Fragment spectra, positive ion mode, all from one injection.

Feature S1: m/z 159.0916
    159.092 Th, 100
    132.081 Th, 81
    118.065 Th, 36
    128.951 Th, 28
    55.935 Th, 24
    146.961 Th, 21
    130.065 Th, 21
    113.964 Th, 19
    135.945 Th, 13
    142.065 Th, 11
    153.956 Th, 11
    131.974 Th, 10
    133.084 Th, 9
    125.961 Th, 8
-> Ion formula C10H11N2+; adduct and structure open. Eluted at 0.7 min.
Fragment ions: 118.065 C8H8N+ loss of C2H3N; 130.065 C9H8N+ loss of CH3N; 132.081 C9H10N+ loss of HCN; 142.065 C10H8N+ loss of NH3; 159.092 precursor

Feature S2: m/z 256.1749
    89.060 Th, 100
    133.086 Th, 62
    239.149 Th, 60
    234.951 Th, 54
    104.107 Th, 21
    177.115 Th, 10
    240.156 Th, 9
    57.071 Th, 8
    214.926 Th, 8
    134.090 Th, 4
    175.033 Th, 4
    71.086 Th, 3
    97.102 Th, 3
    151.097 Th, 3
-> Ion formula C10H26NO6+; adduct and structure open. Class: Organooxygen compounds. Eluted at 0.9 min.
Fragment ions: 57.071 C4H9+ loss of C6H17NO6; 89.060 C4H9O2+ loss of C6H17NO4; 133.086 C6H13O3+ loss of C4H13NO3; 239.149 C10H23O6+ loss of NH3

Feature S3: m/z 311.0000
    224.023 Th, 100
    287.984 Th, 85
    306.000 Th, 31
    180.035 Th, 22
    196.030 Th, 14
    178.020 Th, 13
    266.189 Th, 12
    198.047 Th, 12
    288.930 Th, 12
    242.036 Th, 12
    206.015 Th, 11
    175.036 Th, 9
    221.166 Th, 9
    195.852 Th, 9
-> No confident match or formula. Eluted at 1.3 min.

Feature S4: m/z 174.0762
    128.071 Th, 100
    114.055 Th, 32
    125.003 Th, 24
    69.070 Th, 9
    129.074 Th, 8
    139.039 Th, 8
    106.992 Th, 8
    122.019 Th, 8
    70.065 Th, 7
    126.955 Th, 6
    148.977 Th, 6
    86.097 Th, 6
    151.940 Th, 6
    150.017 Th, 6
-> C7H12NO4+; most likely C7H11NO4 as [M+H]+. No structure assigned. Class: Carboxylic acids and derivatives. Eluted at 1.4 min.
Fragment ions: 69.070 C5H9+ loss of C2H3NO4; 70.065 C4H8N+ loss of C3H4O4; 86.097 C5H12N+ loss of C2O4; 114.055 C5H8NO2+ loss of C2H4O2; 128.071 C6H10NO2+ loss of CH2O2; 139.039 C7H7O3+ loss of H2O + NH3

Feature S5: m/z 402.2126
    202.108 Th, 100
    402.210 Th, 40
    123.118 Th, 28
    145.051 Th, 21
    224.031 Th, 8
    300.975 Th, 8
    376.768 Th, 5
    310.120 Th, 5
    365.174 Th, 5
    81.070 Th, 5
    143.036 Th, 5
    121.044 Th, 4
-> Not annotated. Eluted at 1.4 min.

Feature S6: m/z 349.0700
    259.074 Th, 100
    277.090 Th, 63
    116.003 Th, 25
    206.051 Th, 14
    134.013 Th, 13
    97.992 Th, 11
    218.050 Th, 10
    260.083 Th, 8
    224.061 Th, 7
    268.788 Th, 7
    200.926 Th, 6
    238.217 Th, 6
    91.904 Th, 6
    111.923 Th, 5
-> Not annotated. Eluted at 1.4 min.

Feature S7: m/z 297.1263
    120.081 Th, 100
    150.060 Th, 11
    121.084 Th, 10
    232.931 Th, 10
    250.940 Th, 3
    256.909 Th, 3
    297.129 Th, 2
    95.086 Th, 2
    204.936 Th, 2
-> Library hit: H-Phe-Met-OH; C14H20N2O3S; [M+H]+; c1ccccc1CC(N)C(=O)NC(CCSC)C(=O)O. (Organic acids and derivatives > Carboxylic acids and derivatives). Eluted at 1.6 min.
Fragment ions: 120.081 C8H10N+ phenylalanine immonium; 297.129 precursor

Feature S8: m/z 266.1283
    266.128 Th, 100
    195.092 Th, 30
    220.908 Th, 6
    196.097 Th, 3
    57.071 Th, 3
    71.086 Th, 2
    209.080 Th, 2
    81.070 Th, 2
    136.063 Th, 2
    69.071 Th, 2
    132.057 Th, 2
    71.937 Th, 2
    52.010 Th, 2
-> C16H16N3O+; most likely C16H15N3O as [M+H]+. No structure assigned. Eluted at 1.8 min.
Fragment ions: 57.071 C4H9+; 69.071 C5H9+ loss of C11H7N3O; 81.070 C6H9+ loss of C10H7N3O; 195.092 C13H11N2+ loss of C3H5NO; 266.128 precursor

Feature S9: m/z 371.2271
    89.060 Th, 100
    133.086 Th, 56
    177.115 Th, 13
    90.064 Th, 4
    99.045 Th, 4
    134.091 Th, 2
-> Octaethylene glycol, OCCOCCOCCOCCOCCOCCOCCOCCO; C16H34O9, [M+H]+. No standard was run. Class: Organooxygen compounds. Eluted at 2.0 min.
Candidates for C16H34O9 [M+H]+, with the chance of each: Octaethylene glycol, OCCOCCOCCOCCOCCOCCOCCOCCO: 0.92; none of these: 0.08
Fragment ions: 89.060 C4H9O2+ (*CCOCCO); 99.045 C5H7O2+; 133.086 C6H13O3+ (*CCOCCOCCO)

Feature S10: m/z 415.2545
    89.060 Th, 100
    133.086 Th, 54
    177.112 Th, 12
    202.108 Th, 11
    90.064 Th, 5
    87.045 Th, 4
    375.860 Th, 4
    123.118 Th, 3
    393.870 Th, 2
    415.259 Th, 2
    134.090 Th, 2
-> Level 3: C18H38O10 | [M+H]+ | Nonaethylene glycol or isomer | OCCOCCOCCOCCOCCOCCOCCOCCOCCO. Class: Organic oxygen compounds / Organooxygen compounds. Eluted at 2.1 min.
Fragment ions: 87.045 C4H7O2+; 89.060 C4H9O2+; 133.086 C6H13O3+; 177.112 C8H17O4+

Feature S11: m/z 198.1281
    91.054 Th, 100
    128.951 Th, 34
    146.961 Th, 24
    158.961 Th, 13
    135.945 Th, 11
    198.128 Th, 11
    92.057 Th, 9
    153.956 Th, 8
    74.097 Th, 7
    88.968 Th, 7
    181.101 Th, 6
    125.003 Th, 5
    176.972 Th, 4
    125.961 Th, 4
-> Ion formula C14H16N+; adduct and structure open. Class: Benzene and substituted derivatives. Eluted at 2.2 min.
Fragment ions: 91.054 C7H7+ loss of C7H9N; 181.101 C14H13+ loss of NH3; 198.128 precursor

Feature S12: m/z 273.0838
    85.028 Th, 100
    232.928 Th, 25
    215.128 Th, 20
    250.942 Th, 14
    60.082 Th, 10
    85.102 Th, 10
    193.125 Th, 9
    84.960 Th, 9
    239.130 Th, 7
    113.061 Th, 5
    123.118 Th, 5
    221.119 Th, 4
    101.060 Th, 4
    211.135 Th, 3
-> C12H14N2NaO4+; most likely C12H14N2O4 as [M+Na]+. No structure assigned. Class: Carboxylic acids and derivatives. This ion alone may not settle the call. Eluted at 2.5 min.
Fragment ions: 60.082 C3H10N+; 85.028 C4H5O2+ loss of C8H9N2NaO2; 101.060 C5H9O2+ loss of C7H5N2NaO2; 113.061 C6H9O2+ loss of C6H5N2NaO2

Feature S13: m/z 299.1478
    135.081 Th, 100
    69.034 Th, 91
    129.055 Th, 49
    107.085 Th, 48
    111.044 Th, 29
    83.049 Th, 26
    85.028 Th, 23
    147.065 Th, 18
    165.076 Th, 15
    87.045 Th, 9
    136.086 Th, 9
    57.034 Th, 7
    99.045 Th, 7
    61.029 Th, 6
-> C15H23O6+; most likely C15H22O6 as [M+H]+. No structure assigned. Eluted at 2.5 min.
Candidates for C15H22O6 [M+H]+, with the chance of each: Cc1ccc(C2OCC(O)C(C(O)C(O)CO)O2)cc1C: 0.14; Cc1ccc(C2OC(CO)C(O)C(C(O)CO)O2)cc1C: 0.11; Cc1ccc(C2OCC(O)C(C(O)C(O)CO)O2)c(C)c1: 0.05; none of these: 0.70
Fragment ions: 57.034 C3H5O+; 61.029 C2H5O2+; 69.034 C4H5O+; 83.049 C5H7O+; 85.028 C4H5O2+; 87.045 C4H7O2+; 99.045 C5H7O2+; 107.085 C8H11+ loss of C7H12O6; 111.044 C6H7O2+ loss of C9H16O4; 129.055 C6H9O3+ loss of C9H14O3; 135.081 C9H11O+ loss of C6H12O5; 147.065 C6H11O4+ loss of C9H12O2; 165.076 C6H13O5+ loss of C9H10O

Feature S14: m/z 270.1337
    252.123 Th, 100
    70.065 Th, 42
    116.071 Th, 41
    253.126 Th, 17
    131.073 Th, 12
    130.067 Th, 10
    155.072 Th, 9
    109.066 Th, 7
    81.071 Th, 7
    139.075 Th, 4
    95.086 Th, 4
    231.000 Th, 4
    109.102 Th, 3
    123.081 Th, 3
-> C13H20NO5+; most likely C13H19NO5 as [M+H]+. No structure assigned. Class: Carboxylic acids and derivatives. Eluted at 2.6 min.
Candidates for C13H19NO5 [M+H]+, with the chance of each: O=C(O)C1CCCCC1C(=O)N1CCCC1C(=O)O (in silico): 0.18; none of these: 0.82
Fragment ions: 70.065 C4H8N+; 81.071 C6H9+ loss of C7H11NO5; 109.066 C7H9O+ loss of C6H11NO4; 116.071 C5H10NO2+ loss of C8H10O3; 131.073 C9H9N+•; 252.123 C13H18NO4+ loss of H2O

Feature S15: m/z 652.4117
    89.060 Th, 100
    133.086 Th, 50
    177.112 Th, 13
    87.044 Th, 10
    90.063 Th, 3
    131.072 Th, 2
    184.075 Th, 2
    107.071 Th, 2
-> Tentative: HO-PEG14-OH (C28H58O15, [M+NH4]+), OCCOCCOCCOCCOCCOCCOCCOCCOCCOCCOCCOCCOCCOCCO, or a close isomer. Eluted at 2.6 min.
Fragment ions: 87.044 C4H7O2+; 89.060 C4H9O2+; 133.086 C6H13O3+; 177.112 C8H17O4+

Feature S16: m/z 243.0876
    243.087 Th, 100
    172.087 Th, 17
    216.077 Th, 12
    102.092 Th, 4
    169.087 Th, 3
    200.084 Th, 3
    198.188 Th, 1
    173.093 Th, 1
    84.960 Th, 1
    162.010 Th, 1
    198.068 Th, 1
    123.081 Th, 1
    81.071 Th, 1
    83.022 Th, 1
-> lumichrome, Cc1cc2nc3[nH]c(=O)[nH]c(=O)c3nc2cc1C; C12H10N4O2, [M+H]+. No standard was run. Class: Pteridines and derivatives. Eluted at 2.6 min.
Candidates for C12H10N4O2 [M+H]+, with the chance of each: lumichrome, Cc1cc2nc3[nH]c(=O)[nH]c(=O)c3nc2cc1C: 0.92; none of these: 0.08
Fragment ions: 172.087 C10H10N3+ loss of C2HNO2; 216.077 C11H10N3O2+ loss of HCN; 243.087 precursor

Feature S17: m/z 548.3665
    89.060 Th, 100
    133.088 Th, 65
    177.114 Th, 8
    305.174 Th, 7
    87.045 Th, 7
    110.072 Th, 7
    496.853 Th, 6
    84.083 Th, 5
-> Ion formula C24H54NO12+; adduct and structure open. Class: Organooxygen compounds. Eluted at 2.7 min.
Fragment ions: 87.045 C4H7O2+; 89.060 C4H9O2+

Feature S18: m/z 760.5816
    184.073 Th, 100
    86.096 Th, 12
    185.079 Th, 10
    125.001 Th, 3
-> Fragments are those of a phosphatidylcholine. Mass fits PC 34:1, C42H82NO8P, as [M+H]+. Eluted at 2.8 min.
Fragment ions: 86.096 C5H12N+; 184.073 C5H15NO4P+

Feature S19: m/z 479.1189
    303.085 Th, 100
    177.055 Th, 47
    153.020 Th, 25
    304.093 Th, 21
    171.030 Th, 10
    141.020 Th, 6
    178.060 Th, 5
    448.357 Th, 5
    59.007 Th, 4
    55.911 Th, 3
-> Ion formula C22H23O12+; adduct and structure open. Class: Flavonoids. Eluted at 2.9 min.
Fragment ions: 177.055 C10H9O3+; 303.085 C16H15O6+ loss of C6H8O6; 304.093 C16H16O6+•

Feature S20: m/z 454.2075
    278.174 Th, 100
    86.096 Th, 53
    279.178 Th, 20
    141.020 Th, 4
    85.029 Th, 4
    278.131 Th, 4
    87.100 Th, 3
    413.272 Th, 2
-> C22H32NO9+; most likely C22H31NO9 as [M+H]+. No structure assigned. Class: Organooxygen compounds. Eluted at 2.9 min.
Candidates for C22H31NO9 [M+H]+, with the chance of each: O=C(O)C1OC(Oc2cc(CCCCC(=O)N3CCCCC3)ccc2O)C(O)C(O)C1O (in silico): 0.12; O=C(O)C1OC(Oc2ccc(CCCCC(=O)N3CCCCC3)cc2O)C(O)C(O)C1O (in silico): 0.10; none of these: 0.78
Fragment ions: 85.029 C4H5O2+; 86.096 C5H12N+; 278.174 C16H24NO3+ loss of C6H8O6

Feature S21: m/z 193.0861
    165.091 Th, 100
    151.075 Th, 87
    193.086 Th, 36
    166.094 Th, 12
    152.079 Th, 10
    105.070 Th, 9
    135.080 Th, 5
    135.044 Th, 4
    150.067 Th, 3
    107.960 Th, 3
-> Ion formula C11H13O3+; adduct and structure open. Class: Phenylpropanoic acids. Eluted at 3.2 min.
Fragment ions: 105.070 C8H9+ loss of C3H4O3; 135.080 C9H11O+ loss of C2H2O2; 151.075 C9H11O2+ loss of C2H2O; 165.091 C10H13O2+ loss of CO; 193.086 precursor

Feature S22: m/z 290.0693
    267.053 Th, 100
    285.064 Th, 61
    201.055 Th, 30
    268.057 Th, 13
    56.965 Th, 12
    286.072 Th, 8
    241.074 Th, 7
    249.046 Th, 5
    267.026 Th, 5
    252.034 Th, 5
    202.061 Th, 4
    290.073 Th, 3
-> No annotation. Eluted at 3.2 min.

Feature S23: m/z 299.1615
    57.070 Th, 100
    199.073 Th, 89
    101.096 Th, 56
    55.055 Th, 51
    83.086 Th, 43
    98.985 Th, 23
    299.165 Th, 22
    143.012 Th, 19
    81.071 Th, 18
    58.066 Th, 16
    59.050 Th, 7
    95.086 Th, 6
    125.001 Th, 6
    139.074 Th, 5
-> Bis(2-butoxyethyl) hydrogen phosphate, C12H27O6P, [M+H]+, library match (level 2). SMILES C(COP(=O)(O)OCCOCCCC)OCCCC. Eluted at 3.4 min.
Fragment ions: 55.055 C4H7+; 57.070 C4H9+ (*CCCC); 59.050 C3H7O+; 83.086 C6H11+; 101.096 C6H13O+ (*CCOCCCC); 199.073 C6H16O5P+ (*OP(=O)(O)OCCOCCCC); 299.165 precursor

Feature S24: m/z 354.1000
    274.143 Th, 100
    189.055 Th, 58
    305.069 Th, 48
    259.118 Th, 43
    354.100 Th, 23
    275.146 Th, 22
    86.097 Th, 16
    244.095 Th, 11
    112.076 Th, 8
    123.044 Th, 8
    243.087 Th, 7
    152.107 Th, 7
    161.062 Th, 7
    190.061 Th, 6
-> C16H20NO6S+; most likely C16H19NO6S as [M+H]+. No structure assigned. Eluted at 3.4 min.
Candidates for C16H19NO6S [M+H]+, with the chance of each: O=C(C=CC=Cc1ccc(O)c(OS(=O)(=O)O)c1)N1CCCCC1 (in silico): 0.10; none of these: 0.90
Fragment ions: 86.097 C5H12N+; 112.076 C6H10NO+; 123.044 C7H7O2+; 152.107 C9H14NO+; 189.055 C11H9O3+ loss of C5H11NO3S; 243.087 C11H15O6+ loss of C5H5NS; 244.095 C11H16O6+•; 274.143 C16H20NO3+ loss of SO3; 354.100 precursor

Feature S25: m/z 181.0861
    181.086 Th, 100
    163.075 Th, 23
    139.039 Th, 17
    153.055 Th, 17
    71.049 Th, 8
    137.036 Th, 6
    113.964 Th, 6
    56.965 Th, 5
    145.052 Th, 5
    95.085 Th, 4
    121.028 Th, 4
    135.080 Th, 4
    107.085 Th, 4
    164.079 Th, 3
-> C10H13O3+; most likely C10H12O3 as [M+H]+. No structure assigned. Eluted at 3.7 min.
Candidates for C10H12O3 [M+H]+, with the chance of each: 1-(2,4-Dihydroxyphenyl)-1-butanone, CCCC(=O)c1ccc(O)cc1O: 0.07; 4-hydroxy-6-[(E)-pent-1-enyl]pyran-2-one, CCCC=Cc1cc(O)cc(=O)o1: 0.05; none of these: 0.88
Fragment ions: 71.049 C4H7O+ loss of C6H6O2; 95.085 C7H11+ loss of C3H2O3; 107.085 C8H11+ loss of C2H2O3; 121.028 C7H5O2+ loss of C3H8O; 135.080 C9H11O+ loss of CH2O2; 139.039 C7H7O3+ loss of C3H6; 153.055 C8H9O3+ loss of C2H4; 163.075 C10H11O2+ loss of H2O; 181.086 precursor

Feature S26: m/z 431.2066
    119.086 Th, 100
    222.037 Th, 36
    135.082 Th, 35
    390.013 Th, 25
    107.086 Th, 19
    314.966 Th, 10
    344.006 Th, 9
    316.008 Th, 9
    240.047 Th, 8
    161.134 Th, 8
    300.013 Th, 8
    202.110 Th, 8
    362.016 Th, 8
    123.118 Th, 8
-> Ion formula C24H31O7+; adduct and structure open. Eluted at 3.7 min.
Fragment ions: 107.086 C8H11+; 119.086 C9H11+

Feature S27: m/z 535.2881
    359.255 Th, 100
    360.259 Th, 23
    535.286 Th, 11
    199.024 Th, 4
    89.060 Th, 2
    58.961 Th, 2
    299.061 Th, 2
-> C27H44NaO9+; most likely C27H44O9 as [M+Na]+. No structure assigned. Class: Steroids and steroid derivatives. Eluted at 3.8 min.
Candidates for C27H44O9 [M+Na]+, with the chance of each: Pregnanetriol 3a-O-b-glucuronide, CC(O)C1(O)CCC2C3CCC4CC(OC5OC(C(=O)O)C(O)C(O)C5O)CCC4(C)C3CCC21C: 0.09; CC(O)C1CCC2C3CC(O)C4CC(OC5OC(C(=O)O)C(O)C(O)C5O)CCC4(C)C3CCC12C: 0.04; none of these: 0.87
Fragment ions: 359.255 C21H36NaO3+ loss of C6H8O6; 535.286 precursor

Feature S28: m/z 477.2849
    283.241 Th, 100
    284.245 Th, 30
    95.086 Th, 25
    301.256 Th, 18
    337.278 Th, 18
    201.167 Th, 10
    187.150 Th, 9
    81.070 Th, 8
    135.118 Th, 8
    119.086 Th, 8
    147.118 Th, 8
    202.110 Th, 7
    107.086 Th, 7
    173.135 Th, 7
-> Ion formula C27H41O7+; adduct and structure open. Eluted at 3.8 min.
Candidates, with the chance of each: CC(OC1OC(C(=O)O)C(O)C(O)C1O)C1CCC2C3CC(O)C4CC(O)CCC4(C)C3CCC12C as [M+H-2H2O]+: 0.18; CC(=O)C1CCC2C3CCC4CC(OC5OC(C(=O)O)C(O)C(O)C5O)CCC4(C)C3CCC12C as [M+H-H2O]+ (in silico): 0.12; none of these: 0.70
Fragment ions: 81.070 C6H9+; 95.086 C7H11+; 107.086 C8H11+; 119.086 C9H11+; 283.241 C21H31+ loss of C6H10O7

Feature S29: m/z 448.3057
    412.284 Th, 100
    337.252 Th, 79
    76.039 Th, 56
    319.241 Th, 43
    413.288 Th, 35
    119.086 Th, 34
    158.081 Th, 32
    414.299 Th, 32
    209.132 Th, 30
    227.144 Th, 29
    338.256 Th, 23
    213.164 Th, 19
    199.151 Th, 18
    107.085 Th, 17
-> Ion formula C26H42NO5+; adduct and structure open. Class: Steroids and steroid derivatives. Eluted at 3.8 min.
Fragment ions: 76.039 C2H6NO2+; 107.085 C8H11+; 119.086 C9H11+; 158.081 C7H12NO3+; 209.132 C16H17+; 213.164 C16H21+; 227.144 C16H19O+; 319.241 C24H31+ loss of C2H11NO5; 337.252 C24H33O+ loss of C2H9NO4; 412.284 C26H38NO3+ loss of 2 H2O

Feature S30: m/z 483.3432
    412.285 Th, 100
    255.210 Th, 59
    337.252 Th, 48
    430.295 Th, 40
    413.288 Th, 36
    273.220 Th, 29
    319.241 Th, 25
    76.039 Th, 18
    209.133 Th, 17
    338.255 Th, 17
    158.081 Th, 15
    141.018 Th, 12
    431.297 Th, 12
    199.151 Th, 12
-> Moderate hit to glycocholic acid, CC(CCC(=O)NCC(=O)O)C1CCC2C3C(O)CC4CC(O)CCC4(C)C3CC(O)C12C; C26H43NO6 as [M+NH4]+. The formula is firmer than the structure. Class: Steroids and steroid derivatives. Eluted at 3.9 min.
Fragment ions: 76.039 C2H6NO2+; 158.081 C7H12NO3+; 209.133 C16H17+; 319.241 C24H31+ loss of C2H16N2O6; 337.252 C24H33O+ loss of C2H14N2O5; 412.285 C26H38NO3+ loss of H9NO3; 430.295 C26H40NO4+ loss of 2 H2O + NH3

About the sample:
Organism: Homo sapiens
Instrument: Q Exactive
Preparation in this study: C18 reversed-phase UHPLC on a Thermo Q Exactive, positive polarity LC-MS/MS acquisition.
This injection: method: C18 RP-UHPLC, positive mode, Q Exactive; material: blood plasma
Study: ONR HumanStudy
Repository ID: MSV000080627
